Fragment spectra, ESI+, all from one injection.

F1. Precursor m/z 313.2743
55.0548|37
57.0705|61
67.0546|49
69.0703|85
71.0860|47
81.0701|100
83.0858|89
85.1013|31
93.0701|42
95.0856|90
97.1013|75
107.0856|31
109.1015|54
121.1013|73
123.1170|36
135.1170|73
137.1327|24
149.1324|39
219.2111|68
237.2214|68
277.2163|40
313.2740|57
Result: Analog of FA 18:1; mass difference +30.0106, +CH2O. So [M+H]+ of C19H36O3. The scaffold is a hypothesis. Retention time: 670 s.

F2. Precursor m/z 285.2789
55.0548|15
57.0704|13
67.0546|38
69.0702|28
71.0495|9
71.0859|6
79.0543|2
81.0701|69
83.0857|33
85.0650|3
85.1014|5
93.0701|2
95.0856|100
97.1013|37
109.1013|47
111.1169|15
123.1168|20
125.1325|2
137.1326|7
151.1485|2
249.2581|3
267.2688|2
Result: Assigned ions: 95.0856 C7H11+, 81.0701 C6H9+. Ion formula C18H37O2+; adduct and structure open. Retention time: 671 s.

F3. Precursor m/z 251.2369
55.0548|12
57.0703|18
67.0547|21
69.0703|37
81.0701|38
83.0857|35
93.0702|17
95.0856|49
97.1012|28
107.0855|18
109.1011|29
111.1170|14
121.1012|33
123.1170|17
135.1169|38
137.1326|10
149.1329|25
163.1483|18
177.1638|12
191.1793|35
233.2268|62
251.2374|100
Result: Fragments: 233.2268 C17H29+, 95.0856 C7H11+. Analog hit: FA 18:1 | [M+H-H2O]+ | delta -14.0157 | -CH2. That gives C17H31O+. Retention time: 672 s.

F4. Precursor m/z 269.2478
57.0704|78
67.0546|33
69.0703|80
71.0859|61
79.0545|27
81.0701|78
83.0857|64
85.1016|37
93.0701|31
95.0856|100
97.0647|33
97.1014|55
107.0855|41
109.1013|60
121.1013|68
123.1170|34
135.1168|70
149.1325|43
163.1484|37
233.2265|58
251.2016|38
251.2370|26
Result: Peaks explained: 95.0856 C7H11+, 69.0703 C5H9+. Ion formula C17H33O2+; adduct and structure open. Retention time: 672 s.
Ranked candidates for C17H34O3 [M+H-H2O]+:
- methyl 7-hydroxyhexadecanoate, CCCCCCCCCC(O)CCCCCC(=O)OC: 7%
- methyl 10-hydroxyhexadecanoate, CCCCCCC(O)CCCCCCCCC(=O)OC: 7%
- methyl 8-hydroxyhexadecanoate, CCCCCCCCC(O)CCCCCCC(=O)OC: 6%
- methyl 6-hydroxyhexadecanoate, CCCCCCCCCCC(O)CCCCC(=O)OC: 5%
- methyl 9-hydroxyhexadecanoate, CCCCCCCC(O)CCCCCCCC(=O)OC: 3%
- not listed: 72%

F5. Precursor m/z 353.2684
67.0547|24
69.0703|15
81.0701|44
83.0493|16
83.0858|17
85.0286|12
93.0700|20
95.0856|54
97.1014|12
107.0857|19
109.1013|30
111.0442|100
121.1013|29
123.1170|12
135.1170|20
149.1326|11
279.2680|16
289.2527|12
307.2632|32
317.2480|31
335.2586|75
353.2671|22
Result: Main product ions: 335.2586 C21H35O3+, 317.2480 C21H33O2+, 307.2632 C20H35O2+, 109.1013 C8H13+, 95.0856 C7H11+, 81.0701 C6H9+. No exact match. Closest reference: Isomuronic acid, CC(=O)CCCCCCCCCCCCCC1OC(=O)C(C)=C1C(=O)O ([M+H]+ 367.2479), shifted by -13.9793 (+H2 -O). That gives C21H36O4 ([M+H]+). The link is tentative. Retention time: 674 s.

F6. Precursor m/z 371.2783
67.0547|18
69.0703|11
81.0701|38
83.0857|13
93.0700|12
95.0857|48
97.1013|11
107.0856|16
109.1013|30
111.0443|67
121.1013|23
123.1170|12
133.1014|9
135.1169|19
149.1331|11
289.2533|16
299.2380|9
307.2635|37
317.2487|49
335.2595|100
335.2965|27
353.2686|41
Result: Fragment formulas: 335.2595 C21H35O3+, 111.0443 C6H7O2+. Likely formula C21H38O5 ([M+H]+, ion C21H39O5+). Retention time: 674 s.

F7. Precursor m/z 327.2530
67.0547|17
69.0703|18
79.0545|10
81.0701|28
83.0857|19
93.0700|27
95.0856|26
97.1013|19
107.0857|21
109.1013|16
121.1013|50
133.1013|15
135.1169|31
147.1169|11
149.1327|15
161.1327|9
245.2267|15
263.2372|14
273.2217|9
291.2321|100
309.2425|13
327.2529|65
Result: Main product ions: 291.2321 C19H31O2+, 135.1169 C10H15+, 93.0700 C7H9+, 81.0701 C6H9+. Ion formula C19H35O4+; adduct and structure open. Retention time: 676 s.

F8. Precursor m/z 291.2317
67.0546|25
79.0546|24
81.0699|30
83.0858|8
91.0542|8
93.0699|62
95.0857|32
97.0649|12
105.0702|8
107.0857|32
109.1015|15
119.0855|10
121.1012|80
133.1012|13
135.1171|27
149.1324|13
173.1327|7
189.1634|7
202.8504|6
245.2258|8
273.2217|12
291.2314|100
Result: Ion formula C19H31O2+; adduct and structure open. Class: Fatty Acyls. May be an in-source fragment of F7. Retention time: 677 s.

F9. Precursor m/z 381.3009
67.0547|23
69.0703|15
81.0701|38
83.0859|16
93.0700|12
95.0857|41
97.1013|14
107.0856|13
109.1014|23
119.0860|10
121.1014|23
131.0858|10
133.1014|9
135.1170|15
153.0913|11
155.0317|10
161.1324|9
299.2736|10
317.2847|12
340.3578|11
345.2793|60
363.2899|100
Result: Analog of Nephromopsic acid (CCCCCCCCCCCCCC1OC(=O)C(C)C1C(=O)O); mass difference +54.0470, +C4H6. That gives C23H40O4 ([M+H]+). Treat the relationship as a lead only. Retention time: 677 s.

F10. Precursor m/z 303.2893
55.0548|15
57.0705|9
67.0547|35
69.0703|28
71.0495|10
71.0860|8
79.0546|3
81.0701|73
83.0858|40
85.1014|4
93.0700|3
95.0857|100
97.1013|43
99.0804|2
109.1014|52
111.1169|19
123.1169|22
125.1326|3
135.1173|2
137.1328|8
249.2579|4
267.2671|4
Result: Assigned ions: 109.1014 C8H13+, 97.1013 C7H13+, 95.0857 C7H11+, 83.0858 C6H11+, 81.0701 C6H9+, 67.0547 C5H7+. Likely formula C18H38O3 ([M+H]+, ion C18H39O3+). Retention time: 678 s.
Ranked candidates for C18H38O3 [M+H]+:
- octadecane-1,4,18-triol, OCCCCCCCCCCCCCCC(O)CCCO: 8%
- octadecane-1,9,18-triol, OCCCCCCCCCC(O)CCCCCCCCO: 3%
- not listed: 89%

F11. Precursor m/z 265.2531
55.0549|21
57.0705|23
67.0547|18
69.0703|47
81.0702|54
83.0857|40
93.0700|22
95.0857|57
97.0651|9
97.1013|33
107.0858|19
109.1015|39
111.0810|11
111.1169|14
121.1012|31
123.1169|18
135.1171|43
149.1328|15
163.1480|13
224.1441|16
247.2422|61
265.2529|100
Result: Main product ions: 247.2422 C18H31+, 95.0857 C7H11+, 81.0702 C6H9+, 69.0703 C5H9+. Ion formula C18H33O+; adduct and structure open. Retention time: 682 s.

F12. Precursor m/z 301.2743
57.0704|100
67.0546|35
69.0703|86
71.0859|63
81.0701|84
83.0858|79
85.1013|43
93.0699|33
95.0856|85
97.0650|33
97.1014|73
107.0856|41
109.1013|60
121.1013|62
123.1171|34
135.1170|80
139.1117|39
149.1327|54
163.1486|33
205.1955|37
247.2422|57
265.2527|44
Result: Fragment formulas: 95.0856 C7H11+, 69.0703 C5H9+, 57.0704 C4H9+. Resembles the [M+H]+ spectrum of 16-hydroxypalmitic acid (O=C(O)CCCCCCCCCCCCCCCO, m/z 273.2424); the precursor differs by +C2H4. So [M+H]+ of C18H36O3. Suggests C2H4 more (chain two carbons longer, or two methyls). Retention time: 684 s.

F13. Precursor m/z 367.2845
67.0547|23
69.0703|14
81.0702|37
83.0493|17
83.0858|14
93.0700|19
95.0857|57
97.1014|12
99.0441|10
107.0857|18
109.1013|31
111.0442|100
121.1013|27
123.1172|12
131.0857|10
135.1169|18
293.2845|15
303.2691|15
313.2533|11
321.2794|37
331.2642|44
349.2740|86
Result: Fragments: 349.2740 C22H37O3+, 111.0442 C6H7O2+. Ion formula C22H39O4+; adduct and structure open. Retention time: 685 s.

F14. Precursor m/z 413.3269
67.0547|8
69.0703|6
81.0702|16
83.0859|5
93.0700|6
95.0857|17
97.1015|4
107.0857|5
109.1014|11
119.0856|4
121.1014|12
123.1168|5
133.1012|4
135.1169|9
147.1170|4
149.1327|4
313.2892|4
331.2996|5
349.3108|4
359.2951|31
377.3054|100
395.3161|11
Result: Likely formula C24H44O5 ([M+H]+, ion C24H45O5+). Retention time: 685 s.

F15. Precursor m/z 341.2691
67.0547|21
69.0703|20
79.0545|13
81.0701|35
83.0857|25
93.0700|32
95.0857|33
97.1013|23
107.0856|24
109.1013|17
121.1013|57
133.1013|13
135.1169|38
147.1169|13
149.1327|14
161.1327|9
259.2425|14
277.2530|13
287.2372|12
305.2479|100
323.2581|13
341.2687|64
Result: Peaks explained: 305.2479 C20H33O2+, 135.1169 C10H15+, 81.0701 C6H9+. Ion formula C20H37O4+; adduct and structure open. Retention time: 687 s.

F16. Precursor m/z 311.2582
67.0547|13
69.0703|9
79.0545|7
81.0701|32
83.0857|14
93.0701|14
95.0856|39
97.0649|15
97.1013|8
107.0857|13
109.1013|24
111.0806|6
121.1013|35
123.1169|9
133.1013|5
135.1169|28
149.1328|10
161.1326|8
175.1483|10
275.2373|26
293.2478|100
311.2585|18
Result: Fragments: 293.2478 C19H33O2+, 275.2373 C19H31O+, 135.1169 C10H15+, 109.1013 C8H13+, 95.0856 C7H11+, 81.0701 C6H9+. Ion formula C19H35O3+; adduct and structure open. Retention time: 688 s.

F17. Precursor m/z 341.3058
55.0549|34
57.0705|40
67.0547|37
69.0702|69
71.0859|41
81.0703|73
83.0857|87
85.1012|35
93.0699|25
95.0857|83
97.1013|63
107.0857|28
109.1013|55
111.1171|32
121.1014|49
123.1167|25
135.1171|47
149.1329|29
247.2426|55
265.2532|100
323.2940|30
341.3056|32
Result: Main product ions: 265.2532 C18H33O+, 95.0857 C7H11+, 83.0857 C6H11+. Ion formula C21H41O3+; adduct and structure open. Retention time: 694 s.

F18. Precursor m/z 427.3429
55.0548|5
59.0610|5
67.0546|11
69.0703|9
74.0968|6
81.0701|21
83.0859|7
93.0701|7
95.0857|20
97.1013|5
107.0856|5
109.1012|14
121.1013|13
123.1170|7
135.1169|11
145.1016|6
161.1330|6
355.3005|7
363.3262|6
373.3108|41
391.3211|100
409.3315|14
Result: Likely formula C25H46O5 ([M+H]+, ion C25H47O5+). Retention time: 694 s.

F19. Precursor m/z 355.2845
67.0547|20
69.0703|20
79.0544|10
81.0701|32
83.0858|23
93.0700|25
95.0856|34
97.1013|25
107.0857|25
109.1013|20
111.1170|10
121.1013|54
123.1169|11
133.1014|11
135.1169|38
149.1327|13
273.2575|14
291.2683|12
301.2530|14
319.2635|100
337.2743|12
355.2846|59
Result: Fragment formulas: 319.2635 C21H35O2+, 135.1169 C10H15+, 95.0856 C7H11+. Level 3: related to the [M+H]+ ion of Nephrosteranic acid, CCCCCCCCCCCC1OC(=O)C(C)C1C(=O)O, with +C4H8 (+56.0626 Da). That gives C21H38O4 ([M+H]+). Probably C4H8 more (longer chain); the site is not known. Treat the relationship as a lead only. Retention time: 696 s.

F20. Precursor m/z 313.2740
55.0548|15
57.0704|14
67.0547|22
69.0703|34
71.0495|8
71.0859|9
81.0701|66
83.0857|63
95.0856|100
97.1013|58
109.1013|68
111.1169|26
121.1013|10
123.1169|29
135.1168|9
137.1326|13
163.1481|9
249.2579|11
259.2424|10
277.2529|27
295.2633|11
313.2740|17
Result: Assigned ions: 109.1013 C8H13+, 95.0856 C7H11+, 81.0701 C6H9+. Likely formula C19H36O3 ([M+H]+, ion C19H37O3+). Retention time: 697 s.

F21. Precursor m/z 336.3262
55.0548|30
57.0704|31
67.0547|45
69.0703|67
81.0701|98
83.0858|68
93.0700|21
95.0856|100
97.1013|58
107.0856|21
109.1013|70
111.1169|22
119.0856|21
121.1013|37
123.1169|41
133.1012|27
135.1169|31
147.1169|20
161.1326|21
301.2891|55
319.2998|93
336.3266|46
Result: Fragments: 95.0856 C7H11+, 81.0701 C6H9+. Ion formula C22H42NO+; adduct and structure open. Retention time: 699 s.

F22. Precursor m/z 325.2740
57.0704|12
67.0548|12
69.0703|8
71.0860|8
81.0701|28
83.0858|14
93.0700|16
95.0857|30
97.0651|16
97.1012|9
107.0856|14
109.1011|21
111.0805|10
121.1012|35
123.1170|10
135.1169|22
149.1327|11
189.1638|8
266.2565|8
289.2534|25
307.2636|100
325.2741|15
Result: Main product ions: 307.2636 C20H35O2+, 95.0857 C7H11+, 81.0701 C6H9+. Ion formula C20H37O3+; adduct and structure open. Retention time: 700 s.

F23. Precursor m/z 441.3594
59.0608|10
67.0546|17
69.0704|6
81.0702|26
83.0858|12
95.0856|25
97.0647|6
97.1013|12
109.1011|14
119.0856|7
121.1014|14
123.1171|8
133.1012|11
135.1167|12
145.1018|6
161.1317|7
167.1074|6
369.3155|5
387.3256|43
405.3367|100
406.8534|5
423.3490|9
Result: Peaks explained: 405.3367 C26H45O3+, 387.3256 C26H43O2+, 95.0856 C7H11+, 81.0702 C6H9+. Likely formula C26H48O5 ([M+H]+, ion C26H49O5+). Retention time: 702 s.

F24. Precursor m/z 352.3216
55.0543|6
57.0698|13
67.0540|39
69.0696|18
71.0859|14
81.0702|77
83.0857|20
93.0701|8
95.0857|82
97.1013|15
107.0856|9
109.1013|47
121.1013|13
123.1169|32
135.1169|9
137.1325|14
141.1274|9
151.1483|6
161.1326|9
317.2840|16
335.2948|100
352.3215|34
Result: Fragment formulas: 335.2948 C22H39O2+, 95.0857 C7H11+. Ion formula C22H42NO2+; adduct and structure open. Retention time: 705 s.

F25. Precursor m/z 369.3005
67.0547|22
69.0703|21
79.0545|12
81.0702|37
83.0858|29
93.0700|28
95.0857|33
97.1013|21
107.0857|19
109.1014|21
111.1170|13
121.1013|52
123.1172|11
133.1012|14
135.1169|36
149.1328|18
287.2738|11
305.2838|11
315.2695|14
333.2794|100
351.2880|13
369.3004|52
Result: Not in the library, but it fragments like FA 18:2 offset by +88.0524 = +C4H8O2. Ion C22H41O4+, neutral C22H40O4. The link is tentative. Retention time: 705 s.

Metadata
Mass spectrometer: Q Exactive
Study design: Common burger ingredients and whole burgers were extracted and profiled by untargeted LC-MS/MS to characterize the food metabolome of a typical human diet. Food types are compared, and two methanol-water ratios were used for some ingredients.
Run type: blank
Method: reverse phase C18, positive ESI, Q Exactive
Project: Burger ingredients common human diet
MassIVE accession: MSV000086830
